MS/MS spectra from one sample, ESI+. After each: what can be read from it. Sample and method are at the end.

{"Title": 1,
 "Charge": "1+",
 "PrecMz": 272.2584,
 "peaks": [[57.071, 5, "C4H9+"], [86.061, 13, "C4H8NO+ loss of C12H26O"], [100.076, 23, "C5H10NO+ loss of C11H24O"], [118.087, 4], [254.248, 100, "C16H32NO+ loss of H2O"], [272.258, 35, "precursor"]]}
Interpretation: C16H34NO2+; most likely C16H33NO2 as [M+H]+. No structure assigned. It comes off at 4.3 min.
Structure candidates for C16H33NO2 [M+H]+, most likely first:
CCCCCCCCCCCCN1CCOC(O)C1 (in silico) (11%)
something else (89%)

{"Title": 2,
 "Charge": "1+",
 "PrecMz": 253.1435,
 "peaks": [[55.055, 5, "C4H7+ loss of C10H14O4"], [71.050, 30, "C4H7O+ loss of C10H14O3"], [83.050, 11, "C5H7O+ loss of C9H14O3"], [101.060, 8, "C5H9O2+ loss of C9H12O2"], [107.086, 72, "C8H11+ loss of C6H10O4"], [109.065, 4], [119.070, 6, "C5H11O3+ loss of C9H10O"], [119.086, 33, "C9H11+ loss of C5H10O4"], [135.081, 100, "C9H11O+ loss of C5H10O3"]]}
Interpretation: C14H21O4+; most likely C14H20O4 as [M+H]+. No structure assigned. Class: Benzene and substituted derivatives. It comes off at 3.4 min.
Structure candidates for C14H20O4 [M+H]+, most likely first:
Cc1ccc(C2OCC(CO)(CO)CO2)cc1C (40%)
something else (60%)

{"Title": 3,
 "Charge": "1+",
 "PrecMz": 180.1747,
 "peaks": [[55.018, 6], [55.055, 7, "C4H7+ loss of C8H15N"], [81.070, 11, "C6H9+ loss of C6H13N"], [84.081, 6, "C5H10N+ loss of C7H12"], [93.070, 10, "C7H9+ loss of C5H13N"], [95.086, 11, "C7H11+ loss of C5H11N"], [96.081, 11, "C6H10N+ loss of C6H12"], [107.086, 7, "C8H11+ loss of C4H11N"], [108.045, 8], [110.096, 6, "C7H12N+ loss of C5H10"], [121.101, 6, "C9H13+ loss of C3H9N"], [134.060, 5], [139.039, 11], [180.175, 100, "precursor"]]}
Interpretation: The ion is C12H22N+. May be an in-source fragment. It comes off at 4.1 min.

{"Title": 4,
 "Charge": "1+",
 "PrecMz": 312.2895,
 "peaks": [[57.071, 6, "C4H9+"], [71.050, 13, "C4H7O+"], [74.097, 7, "C4H12N+"], [95.086, 6, "C7H11+"], [253.216, 100, "C16H29O2+ loss of C3H9N"], [257.757, 5], [312.289, 18, "precursor"]]}
Interpretation: The ion is C19H38NO2+. It comes off at 4.2 min.

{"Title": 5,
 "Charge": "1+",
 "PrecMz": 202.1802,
 "peaks": [[57.071, 22, "C4H9+ loss of C7H15NO2"], [58.066, 6, "C3H8N+ loss of C8H16O2"], [62.061, 18, "C2H8NO+ loss of C9H16O"], [71.086, 20, "C5H11+ loss of C6H13NO2"], [72.045, 23, "C3H6NO+ loss of C8H18O"], [156.175, 13, "C10H22N+ loss of CH2O2"], [174.185, 100, "C10H24NO+ loss of CO"], [184.170, 40, "C11H22NO+ loss of H2O"], [202.180, 51, "precursor"]]}
Interpretation: C11H24NO2+; most likely C11H23NO2 as [M+H]+. No structure assigned. Class: Carboxylic acids and derivatives. It comes off at 4.3 min.
Structure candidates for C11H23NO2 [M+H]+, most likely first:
CCCCCCCCN(C=O)CCO (in silico) (19%)
something else (81%)

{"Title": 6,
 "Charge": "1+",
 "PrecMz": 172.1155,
 "peaks": [[57.071, 100, "C4H9+ loss of C5H9NS"], [59.991, 28, "CH2NS+ loss of C8H16"], [72.045, 3], [116.053, 17, "C5H10NS+ loss of C4H8"], [148.977, 4], [172.115, 3, "precursor"]]}
Interpretation: C9H18NS+; most likely C9H17NS as [M+H]+. No structure assigned. It comes off at 4.3 min.
Structure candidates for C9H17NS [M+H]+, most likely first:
1-isothiocyanato-2,4,4-trimethylpentane, CC(CN=C=S)CC(C)(C)C (12%)
1-isothiocyanatooctane, CCCCCCCCN=C=S (11%)
CC(C)CCCCCN=C=S (in silico) (9%)
1-isothiocyanato-2-methylheptane, CCCCCC(C)CN=C=S (3%)
something else (65%)

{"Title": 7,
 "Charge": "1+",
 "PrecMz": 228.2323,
 "peaks": [[51.023, 3, "C4H3+ loss of C10H27NO"], [55.055, 7, "C4H7+ loss of C10H23NO"], [67.055, 11, "C5H7+ loss of C9H23NO"], [70.038, 3], [81.070, 8, "C6H9+ loss of C8H21NO"], [83.086, 7, "C6H11+ loss of C8H19NO"], [85.065, 3, "C5H9O+ loss of C9H21N"], [87.044, 3], [95.086, 23, "C7H11+ loss of C7H19NO"], [97.102, 7, "C7H13+ loss of C7H17NO"], [109.101, 12, "C8H13+ loss of C6H17NO"], [133.101, 3], [162.018, 3], [175.149, 6], [193.159, 4], [224.270, 6], [228.232, 100, "precursor"]]}
Interpretation: The ion is C14H30NO+. It comes off at 4.3 min.

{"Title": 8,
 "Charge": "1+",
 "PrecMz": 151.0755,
 "peaks": [[79.055, 4, "C6H7+ loss of C3H4O2"], [91.055, 13, "C7H7+ loss of C2H4O2"], [105.070, 13, "C8H9+ loss of CH2O2"], [107.086, 100, "C8H11+ loss of CO2"], [109.065, 9, "C7H9O+ loss of C2H2O"], [119.061, 5], [133.065, 7, "C9H9O+ loss of H2O"], [151.075, 8, "precursor"]]}
Interpretation: C9H11O2+; most likely C9H10O2 as [M+H]+. No structure assigned. Class: Benzene and substituted derivatives. It comes off at 3.8 min.
Structure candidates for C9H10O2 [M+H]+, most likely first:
3,4-Dimethylbenzoic acid, Cc1ccc(C(=O)O)cc1C (23%)
Hydrocinnamic acid, O=C(O)CCc1ccccc1 (9%)
3,5-dimethylbenzoic acid, Cc1cc(C)cc(C(=O)O)c1 (8%)
2,3-dimethylbenzoic acid, Cc1cccc(C(=O)O)c1C (7%)
2,4-dimethylbenzoic acid, Cc1ccc(C(=O)O)c(C)c1 (5%)
something else (48%)

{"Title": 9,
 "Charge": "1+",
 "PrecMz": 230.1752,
 "peaks": [[67.055, 11, "C5H7+ loss of C7H17NO3"], [67.080, 5], [69.071, 24, "C5H9+ loss of C7H15NO3"], [81.070, 17, "C6H9+ loss of C6H15NO3"], [83.086, 20, "C6H11+ loss of C6H13NO3"], [93.070, 18, "C7H9+ loss of C5H15NO3"], [95.085, 5, "C7H11+ loss of C5H13NO3"], [97.065, 7, "C6H9O+ loss of C6H15NO2"], [107.085, 10, "C8H11+ loss of C4H13NO3"], [108.040, 5], [109.101, 7, "C8H13+ loss of C4H11NO3"], [111.081, 9, "C7H11O+ loss of C5H13NO2"], [114.092, 8, "C6H12NO+ loss of C6H12O2"], [149.133, 42, "C11H17+ loss of CH7NO3"], [166.159, 37, "C11H20N+ loss of CH2O2 + H2O"], [167.144, 11, "C11H19O+ loss of CH5NO2"], [184.170, 10, "C11H22NO+ loss of CH2O2"], [212.165, 100, "C12H22NO2+ loss of H2O"]]}
Interpretation: C12H24NO3+; most likely C12H23NO3 as [M+H]+. No structure assigned. Class: Fatty Acyls. It comes off at 3.6 min.
Structure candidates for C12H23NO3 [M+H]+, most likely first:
12-amino-12-oxododecanoic acid, NC(=O)CCCCCCCCCCC(=O)O (in silico) (21%)
something else (79%)

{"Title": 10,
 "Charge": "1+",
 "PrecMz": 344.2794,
 "peaks": [[57.071, 6, "C4H9+"], [74.097, 100, "C4H12N+"], [155.922, 4], [194.009, 22], [303.335, 6]]}
Interpretation: The ion is C19H38NO4+. It comes off at 4.0 min.

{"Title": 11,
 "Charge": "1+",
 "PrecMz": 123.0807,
 "peaks": [[67.055, 12, "C5H7+ loss of C3H4O"], [79.055, 4, "C6H7+ loss of C2H4O"], [80.050, 6], [81.070, 20, "C6H9+ loss of C2H2O"], [95.049, 6, "C6H7O+ loss of C2H4"], [95.086, 4, "C7H11+ loss of CO"], [100.024, 5], [110.912, 5], [116.003, 5], [117.966, 5], [123.081, 100, "precursor"]]}
Interpretation: C8H11O+; most likely C8H10O as [M+H]+. No structure assigned. It comes off at 4.3 min.
Structure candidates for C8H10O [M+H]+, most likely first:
4-Ethylphenol, CCc1ccc(O)cc1 (7%)
1-Phenylethanol, CC(O)c1ccccc1 (7%)
2-Ethylphenol, CCc1ccccc1O (4%)
2-Methylbenzyl alcohol, Cc1ccccc1CO (3%)
something else (79%)

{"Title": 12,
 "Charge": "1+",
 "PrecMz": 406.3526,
 "peaks": [[57.071, 4, "C4H9+"], [70.066, 14, "C4H8N+"], [84.081, 3, "C5H10N+"], [86.097, 4, "C5H12N+"], [89.060, 2], [114.092, 2], [132.102, 9, "C6H14NO2+"], [146.118, 10, "C7H16NO2+"], [176.128, 3], [212.237, 3], [238.254, 3], [256.264, 3, "C16H34NO+ loss of C6H14O4"], [300.290, 73, "C18H38NO2+ loss of C4H10O3"], [344.316, 35, "C20H42NO3+ loss of C2H6O2"], [406.353, 100, "precursor"]]}
Interpretation: The ion is C22H48NO5+. Class: Organonitrogen compounds. It comes off at 4.3 min.

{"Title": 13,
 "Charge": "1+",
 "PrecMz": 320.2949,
 "peaks": [[58.066, 37, "C3H8N+"], [91.055, 94, "C7H7+"], [212.238, 3], [224.256, 4], [224.279, 3], [228.232, 46, "C14H30NO+ loss of C7H8"], [320.295, 100, "precursor"]]}
Interpretation: C21H38NO+; most likely C21H38NO as [M]+. No structure assigned. Class: Benzene and substituted derivatives. It comes off at 3.7 min.
Structure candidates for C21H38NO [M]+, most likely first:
benzyl-(12-hydroxydodecyl)-dimethylazanium, C[N+](C)(CCCCCCCCCCCCO)Cc1ccccc1 (48%)
benzyl-(2-hydroxydodecyl)-dimethylazanium, CCCCCCCCCCC(O)C[N+](C)(C)Cc1ccccc1 (12%)
benzyl-(11-hydroxydodecyl)-dimethylazanium, CC(O)CCCCCCCCCC[N+](C)(C)Cc1ccccc1 (10%)
something else (30%)

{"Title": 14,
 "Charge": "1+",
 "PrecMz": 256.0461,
 "peaks": [[71.050, 3], [167.994, 100, "C7H6NS2+ loss of C4H8O2"], [187.046, 4], [208.025, 6, "C10H10NS2+ loss of CH4O2"], [220.025, 30, "C11H10NS2+ loss of 2 H2O"], [238.035, 21, "C11H12NOS2+ loss of H2O"], [256.046, 11, "precursor"]]}
Interpretation: C11H14NO2S2+; most likely C11H13NO2S2 as [M+H]+. No structure assigned. It comes off at 3.6 min.
Structure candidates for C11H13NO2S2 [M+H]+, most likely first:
CC(O)(CO)CSc1nc2ccccc2s1 (in silico) (15%)
CC(CO)(CO)N=c1ssc2ccccc12 (14%)
CC(CO)(CO)n1sc2ccccc2c1=S (9%)
something else (62%)

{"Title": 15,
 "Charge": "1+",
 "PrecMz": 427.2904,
 "peaks": [[57.066, 6], [57.070, 10, "C4H9+"], [73.066, 7, "C4H9O+"], [87.044, 7, "C4H7O2+"], [89.060, 100, "C4H9O2+"], [101.096, 13, "C6H13O+"], [133.086, 15, "C6H13O3+"], [224.275, 13]]}
Interpretation: C20H43O9+; most likely C20H42O9 as [M+H]+. No structure assigned. Class: Organooxygen compounds. It comes off at 3.4 min.
Structure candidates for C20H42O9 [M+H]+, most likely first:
CCCCOCCOCCOCCOCCOCCOCCOCCOCCO (48%)
something else (52%)

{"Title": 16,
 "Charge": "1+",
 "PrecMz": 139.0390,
 "peaks": [[65.039, 26, "C5H5+ loss of C2H2O3"], [111.044, 20, "C6H7O2+ loss of CO"], [116.972, 15], [121.028, 22, "C7H5O2+ loss of H2O"], [139.039, 100, "precursor"]]}
Interpretation: C7H7O3+; most likely C7H6O3 as [M+H]+. No structure assigned. It comes off at 4.0 min.
Structure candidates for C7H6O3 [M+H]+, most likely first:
Salicylic acid, O=C(O)c1ccccc1O (34%)
2,4-Dihydroxybenzaldehyde, O=Cc1ccc(O)cc1O (10%)
2,5-Dihydroxybenzaldehyde, O=Cc1cc(O)ccc1O (8%)
something else (48%)

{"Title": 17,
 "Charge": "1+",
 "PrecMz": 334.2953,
 "peaks": [[57.071, 4, "C4H9+"], [68.066, 2], [70.066, 13, "C4H8N+"], [88.076, 9, "C4H10NO+"], [102.092, 5, "C5H12NO+"], [132.102, 10, "C6H14NO2+"], [146.118, 10, "C7H16NO2+ loss of C11H24O2"], [188.962, 2], [210.222, 3], [224.258, 4], [228.232, 35, "C14H30NO+ loss of C4H10O3"], [272.259, 66, "C16H34NO2+ loss of C2H6O2"], [312.817, 2], [316.283, 3], [334.295, 100, "precursor"]]}
Interpretation: The ion is C18H40NO4+. Class: Organonitrogen compounds. It comes off at 3.6 min.

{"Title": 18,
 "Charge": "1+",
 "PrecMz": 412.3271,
 "peaks": [[57.034, 7, "C3H5O+"], [59.050, 100, "C3H7O+"], [74.097, 5], [115.076, 4], [117.091, 34, "C6H13O2+"], [175.132, 7], [218.824, 12], [218.859, 17], [282.349, 5], [303.311, 5], [412.323, 4, "precursor"]]}
Interpretation: C20H46NO7+; most likely C20H42O7 as [M+NH4]+. No structure assigned. Class: Organooxygen compounds. It comes off at 3.2 min.
Structure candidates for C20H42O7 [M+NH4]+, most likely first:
CCOC(C)COC(C)COC(C)COC(C)COC(C)COC(C)CO (24%)
CCOCC(C)OCC(C)OCC(C)OCC(C)OCC(C)OCC(C)O (20%)
something else (56%)

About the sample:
Organisms in the study include: Botrytis cinerea, Bacillus subtilis
Instrument: Q Exactive HF
Study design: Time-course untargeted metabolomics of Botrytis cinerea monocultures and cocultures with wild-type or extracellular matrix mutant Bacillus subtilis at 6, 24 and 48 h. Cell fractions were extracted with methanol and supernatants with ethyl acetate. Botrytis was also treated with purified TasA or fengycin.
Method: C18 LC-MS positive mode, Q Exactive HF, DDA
Title: Botrytis-Bacillus - Interaction
